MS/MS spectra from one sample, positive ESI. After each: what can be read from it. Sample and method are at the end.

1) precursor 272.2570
strong (>30%): 254.247 [C16H32NO+ (loss of H2O)] 272.259 [C16H34NO2+ precursor]
medium (5-30%): 159.112 161.128 255.254
weak (<5%): 86.864 118.088 212.234 [C14H30N+ (loss of C2H4O2)] 244.128 247.196
What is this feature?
Ion C16H34NO2+, likely [M+H]+ of C16H33NO2; structure open. Retention 2.0 min.

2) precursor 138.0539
strong (>30%): 81.938 92.049 [C6H6N+ (loss of CH2O2)] 94.065 [C6H8N+ (loss of CO2)] 96.077 138.053 [C7H8NO2+ precursor]
medium (5-30%): 53.001 [C3HO+ (loss of C4H7NO)] 55.935 65.037 [C5H5+ (loss of C2H3NO2)] 72.938 78.035 80.998 [C4HO2+ (loss of C3H7N)] 81.052 82.943 93.051 95.070 96.928 120.044 [C7H6NO+ (loss of H2O)] 122.940 136.039
weak (<5%): 67.042 68.047 79.044
What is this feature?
Composition C7H8NO2+; not identified further. Class: Pyridines and derivatives. Retention 0.1 min.

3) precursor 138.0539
strong (>30%): 51.021 [C4H3+ (loss of C3H5NO2)] 53.039 [C4H5+ (loss of C3H3NO2)] 55.934 65.038 [C5H5+ (loss of C2H3NO2)] 66.032 78.033 [C5H4N+ (loss of C2H4O2)] 79.041 80.048 [C5H6N+ (loss of C2H2O2)] 92.048 [C6H6N+ (loss of CH2O2)] 93.056 94.068
medium (5-30%): 51.940 52.029 52.951 58.066 60.984 66.045 67.058 81.938 91.041 95.918 118.915
What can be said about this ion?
Composition C7H8NO2+; not identified further. Class: Pyridines and derivatives. Retention 0.1 min.

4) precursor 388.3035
strong (>30%): 116.070 [C5H10NO2+] 134.081 [C5H12NO3+] 370.293 [C21H40NO4+ (loss of H2O)] 388.305 [C21H42NO5+ precursor]
medium (5-30%): 142.048 254.242 272.259 [C16H34NO2+] 352.285 [C21H38NO3+ (loss of 2 H2O)] 353.286 371.292 372.299
weak (<5%): 55.054 [C4H7+] 71.051 83.085 [C6H11+] 88.076 [C4H10NO+] 133.036 156.137 [C9H18NO+] 181.159 308.198 351.133 360.115 374.230
What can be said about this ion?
Ion C21H42NO5+, likely [M+H]+ of C21H41NO5; structure open. Retention 2.3 min.

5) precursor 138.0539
strong (>30%): 53.037 [C4H5+ (loss of C3H3NO2)] 55.934 65.037 [C5H5+ (loss of C2H3NO2)] 66.045 78.032 [C5H4N+ (loss of C2H4O2)] 92.048 [C6H6N+ (loss of CH2O2)] 94.063
medium (5-30%): 52.030 67.038 79.042 80.051 [C5H6N+ (loss of C2H2O2)] 81.936 83.059 93.056 95.068 106.952
weak (<5%): 65.085
Which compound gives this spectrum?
Composition C7H8NO2+; not identified further. Class: Pyridines and derivatives. Retention 0.1 min.

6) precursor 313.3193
strong (>30%): 296.294 [C19H38NO+ (loss of NH3)]
medium (5-30%): 71.084 [C5H11+] 297.297
weak (<5%): 95.085 109.100 298.304
What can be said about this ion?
Ion C19H41N2O+, likely [M+H]+ of C19H40N2O; structure open. Retention 2.4 min.

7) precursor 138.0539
strong (>30%): 51.024 [C4H3+ (loss of C3H5NO2)] 53.039 [C4H5+ (loss of C3H3NO2)] 55.934 65.039 [C5H5+ (loss of C2H3NO2)] 66.046 78.034 [C5H4N+ (loss of C2H4O2)] 79.042 92.049 [C6H6N+ (loss of CH2O2)] 93.057 94.063
medium (5-30%): 52.018 [C3H2N+ (loss of C4H6O2)] 52.031 56.019 60.989 66.032 [C4H4N+ (loss of C3H4O2)] 67.039 67.052 75.028 77.036 80.055 80.068 95.033
Annotation?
Composition C7H8NO2+; not identified further. Class: Pyridines and derivatives. Retention 0.2 min.

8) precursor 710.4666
strong (>30%): 201.125 245.181 [C13H23F2N2+] 270.144 288.156 292.223 332.214 419.249 420.249 448.275 [C28H35FN3O+] 466.288 692.456 [C40H57F3N7+ (loss of H2O)] 710.467 [C40H59F3N7O+ precursor]
medium (5-30%): 86.097 [C5H12N+] 314.209 361.245 379.268 401.234 561.361 [C36H47F2N2O+] 580.373 597.376 [C35H48F3N4O+] 674.445 693.450 [C40H56F3N6O+ (loss of NH3)]
Best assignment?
Best formula C40H58F3N7O as [M+H]+; not identified further. Retention 2.6 min.

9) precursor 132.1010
strong (>30%): 58.064 [C3H8N+ (loss of C3H6O2)] 59.073 132.101 [C6H14NO2+ precursor]
medium (5-30%): 60.079 73.029 [C3H5O2+ (loss of C3H9N)] 77.036 107.049
weak (<5%): 61.078 74.028 79.055 [C6H7+ (loss of 2 H2O + NH3)] 79.941 86.093
What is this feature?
Ion C6H14NO2+, likely [M+H]+ of C6H13NO2; structure open. Retention 0.1 min.
Candidates for C6H13NO2 [M+H]+, with the chance of each: Beta-alanine betaine, C[N+](C)(C)CCC(=O)[O-]: 0.56; not listed: 0.44

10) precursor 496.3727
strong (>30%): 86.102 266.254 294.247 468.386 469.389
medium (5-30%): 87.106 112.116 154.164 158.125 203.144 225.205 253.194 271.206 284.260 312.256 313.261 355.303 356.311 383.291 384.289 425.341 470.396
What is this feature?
Unknown. Retention 2.5 min.

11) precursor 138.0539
strong (>30%): 51.023 [C4H3+ (loss of C3H5NO2)] 53.037 [C4H5+ (loss of C3H3NO2)] 55.934 65.038 [C5H5+ (loss of C2H3NO2)] 66.046 78.035 79.043 94.066 [C6H8N+ (loss of CO2)]
medium (5-30%): 52.031 52.948 52.998 58.063 65.970 66.033 [C4H4N+ (loss of C3H4O2)] 66.938 67.055 [C5H7+ (loss of C2HNO2)] 72.935 80.045 81.052 92.050 [C6H6N+ (loss of CH2O2)] 93.057 96.078
What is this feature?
Composition C7H8NO2+; not identified further. Class: Pyridines and derivatives. Retention 0.2 min.

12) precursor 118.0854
strong (>30%): 118.086 [C5H12NO2+ precursor]
medium (5-30%): 58.064 [C3H8N+ (loss of C2H4O2)] 59.073
weak (<5%): 60.985 61.948 63.941 64.929 77.036 90.903 92.928 102.955 103.055 104.968
Best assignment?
Composition C5H12NO2+; not identified further. Class: Carboxylic acids and derivatives. Retention 0.2 min.

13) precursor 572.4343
strong (>30%): 572.434 [C28H62NO10+ precursor]
medium (5-30%): 89.060 [C4H9O2+] 177.112 [C8H17O4+] 555.404 [C28H59O10+ (loss of NH3)] 556.405
weak (<5%): 91.081 133.090 136.102 221.130 [C17H17+] 265.157 [C19H21O+] 273.248 415.241 417.245 511.383 [C26H55O9+ (loss of C2H7NO)] 518.594 555.163 557.406
What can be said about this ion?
Composition C28H62NO10+; not identified further. Class: Organooxygen compounds. Retention 2.3 min.

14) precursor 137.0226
strong (>30%): 51.022 [C4H3+ (loss of C3H2O3)] 53.039 [C4H5+ (loss of C3O3)] 55.017 [C3H3O+ (loss of C4H2O2)] 78.032
medium (5-30%): 52.029 53.003 [C3HO+ (loss of C4H4O2)] 55.933 56.015 57.033 63.025 64.018 65.039 [C5H5+ (loss of C2O3)] 66.032 67.041 77.040 80.048 81.033 [C5H5O+ (loss of C2O2)] 81.936 90.913 93.056 94.065 108.079
Best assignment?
Composition C7H5O3+; not identified further. Retention 0.8 min.
Candidates for C7H4O3 [M+H]+, with the chance of each: 1,3-benzodioxol-2-one, O=c1oc2ccccc2o1: 0.13; furo[3,2-b]pyran-2-one, O=c1cc2occcc-2o1: 0.04; not listed: 0.83

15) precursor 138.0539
strong (>30%): 52.030 65.039 [C5H5+ (loss of C2H3NO2)] 79.042 92.049 [C6H6N+ (loss of CH2O2)] 93.059
medium (5-30%): 51.024 [C4H3+ (loss of C3H5NO2)] 52.943 53.037 [C4H5+ (loss of C3H3NO2)] 54.033 55.933 56.962 66.031 66.043 69.044 72.938 78.031 80.049 [C5H6N+ (loss of C2H2O2)] 81.935 94.064 [C6H8N+ (loss of CO2)] 95.066 108.047
weak (<5%): 87.927
Identity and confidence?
Composition C7H8NO2+; not identified further. Class: Pyridines and derivatives. Retention 0.3 min.

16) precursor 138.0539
strong (>30%): 78.033 [C5H4N+ (loss of C2H4O2)] 81.937 92.050 [C6H6N+ (loss of CH2O2)] 94.065 [C6H8N+ (loss of CO2)] 138.056 [C7H8NO2+ precursor]
medium (5-30%): 50.014 51.938 52.999 55.932 56.941 65.037 [C5H5+ (loss of C2H3NO2)] 67.043 67.055 [C5H7+ (loss of C2HNO2)] 93.056 96.078 97.080 110.058 136.040
weak (<5%): 55.055 84.069 93.856 111.890
Identity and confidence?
Formula C7H7NO2, ion [M+H]+. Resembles Trigonelline (C[n+]1cccc(C(=O)[O-])c1) but not peak for peak; possibly an isomer. Belongs to Organoheterocyclic compounds / Pyridines and derivatives. Retention 0.1 min.

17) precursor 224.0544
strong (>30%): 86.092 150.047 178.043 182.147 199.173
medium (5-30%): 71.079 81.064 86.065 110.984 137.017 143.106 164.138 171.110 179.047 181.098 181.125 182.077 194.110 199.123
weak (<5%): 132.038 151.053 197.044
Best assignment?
No annotation. Retention 1.5 min.

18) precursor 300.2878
strong (>30%): 58.064 [C3H8N+] 62.060 [C2H8NO+]
medium (5-30%): 55.055 [C4H7+] 57.071 69.068 71.083 73.065 [C4H9O+] 93.068 [C7H9+] 97.099 145.102
weak (<5%): 64.990
What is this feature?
Lipid: NAE 16:0 (C18H37NO2, [M+H]+). Branching and the place of the chain on the backbone are not determined. Retention 2.8 min.

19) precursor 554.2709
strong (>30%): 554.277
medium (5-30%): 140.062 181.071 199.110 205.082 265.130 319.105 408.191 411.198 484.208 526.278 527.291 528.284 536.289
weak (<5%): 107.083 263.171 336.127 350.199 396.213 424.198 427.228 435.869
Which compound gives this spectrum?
No annotation. Retention 2.2 min.

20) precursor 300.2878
strong (>30%): 62.060 [C2H8NO+] 300.286 [C18H38NO2+ precursor]
medium (5-30%): 87.045 [C4H7O2+] 106.084 282.117 283.270 284.252
weak (<5%): 85.097
What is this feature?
N-acylethanolamine; NAE 16:0; C18H37NO2; [M+H]+. Branching and the place of the chain on the backbone are not determined. Retention 2.8 min.

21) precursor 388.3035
strong (>30%): 70.065 [C4H8N+] 71.049 [C4H7O+] 88.076 [C4H10NO+]
medium (5-30%): 55.053 [C4H7+] 57.068 [C4H9+] 69.071 74.021 81.070 [C6H9+] 83.084 [C6H11+] 89.077 93.072 97.099 [C7H13+] 99.063 107.083 109.103 116.070 [C5H10NO2+] 134.080 [C5H12NO3+] 135.113
weak (<5%): 79.054 [C6H7+] 98.056 225.793 237.235
What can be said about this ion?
Composition C21H42NO5+; not identified further. Retention 2.3 min.

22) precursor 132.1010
strong (>30%): 58.065 [C3H8N+ (loss of C3H6O2)] 59.073 73.027 [C3H5O2+ (loss of C3H9N)] 132.102 [C6H14NO2+ precursor]
medium (5-30%): 60.080 [C3H10N+ (loss of C3H4O2)] 107.050
weak (<5%): 61.081 77.038 103.058
Annotation?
Ion C6H14NO2+, likely [M+H]+ of C6H13NO2; structure open. Retention 0.3 min.
Candidates for C6H13NO2 [M+H]+, with the chance of each: Beta-alanine betaine, C[N+](C)(C)CCC(=O)[O-]: 0.56; not listed: 0.44

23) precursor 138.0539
strong (>30%): 53.038 [C4H5+ (loss of C3H3NO2)] 55.934 65.040 [C5H5+ (loss of C2H3NO2)] 78.035 [C5H4N+ (loss of C2H4O2)] 79.041 92.051 [C6H6N+ (loss of CH2O2)] 94.064 [C6H8N+ (loss of CO2)]
medium (5-30%): 51.022 [C4H3+ (loss of C3H5NO2)] 52.031 55.956 56.936 60.986 66.035 [C4H4N+ (loss of C3H4O2)] 66.046 67.041 67.053 [C5H7+ (loss of C2HNO2)] 77.027 80.050 [C5H6N+ (loss of C2H2O2)] 81.938 93.053 94.025
weak (<5%): 81.044
Which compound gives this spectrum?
Composition C7H8NO2+; not identified further. Class: Pyridines and derivatives. Retention 0.2 min.

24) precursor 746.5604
strong (>30%): 57.070 [C4H9+] 89.060 [C4H9O2+] 133.084 [C6H13O3+]
medium (5-30%): 71.086 [C5H11+] 73.065 [C4H9O+] 74.067 85.101 [C6H13+] 87.044 [C4H7O2+] 90.065 117.097 134.091 141.165 [C10H21+] 177.115 221.132 [C17H17+] 284.174
weak (<5%): 83.089 86.103 91.074 [C4H11O2+] 287.156 467.203 496.120 597.147
What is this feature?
Ion C37H80NO13+, likely [M+NH4]+ of C37H76O13; structure open. Class: Organooxygen compounds. Retention 2.6 min.
Candidates for C37H76O13 [M+NH4]+, with the chance of each: CCCCCCCCCCCCCOCCOCCOCCOCCOCCOCCOCCOCCOCCOCCOCCOCCO: 0.30; CC(C)CCCCCCCCCCOCCOCCOCCOCCOCCOCCOCCOCCOCCOCCOCCOCCO: 0.06; not listed: 0.64

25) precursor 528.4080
strong (>30%): 528.411 [C26H58NO9+ precursor]
medium (5-30%): 89.059 [C4H9O2+] 133.085 [C6H13O3+] 177.110 [C8H17O4+] 511.384 [C26H55O9+ (loss of NH3)] 512.383
weak (<5%): 71.085 [C5H11+] 85.101 [C6H13+] 87.042 100.118 131.069 [C6H11O3+] 175.091 176.097 229.210 265.164 [C12H25O6+] 274.240 353.214 371.221 372.217 423.333 487.240 513.397
Annotation?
Ion C26H58NO9+, likely [M+NH4]+ of C26H54O9; structure open. Class: Organooxygen compounds. Retention 2.3 min.
Candidates for C26H54O9 [M+NH4]+, with the chance of each: CCCCCCCCCCOCCOCCOCCOCCOCCOCCOCCOCCO: 0.49; CC(C)CCCCCCCOCCOCCOCCOCCOCCOCCOCCOCCO: 0.05; not listed: 0.46

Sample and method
Source: Antarctic bacteria
Mass spectrometer: Agilent QTOF
Study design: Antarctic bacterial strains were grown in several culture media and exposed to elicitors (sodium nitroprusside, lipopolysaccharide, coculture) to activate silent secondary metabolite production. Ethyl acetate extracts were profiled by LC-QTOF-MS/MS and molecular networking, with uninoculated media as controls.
Medium: IMA
Treatment: untreated control
Data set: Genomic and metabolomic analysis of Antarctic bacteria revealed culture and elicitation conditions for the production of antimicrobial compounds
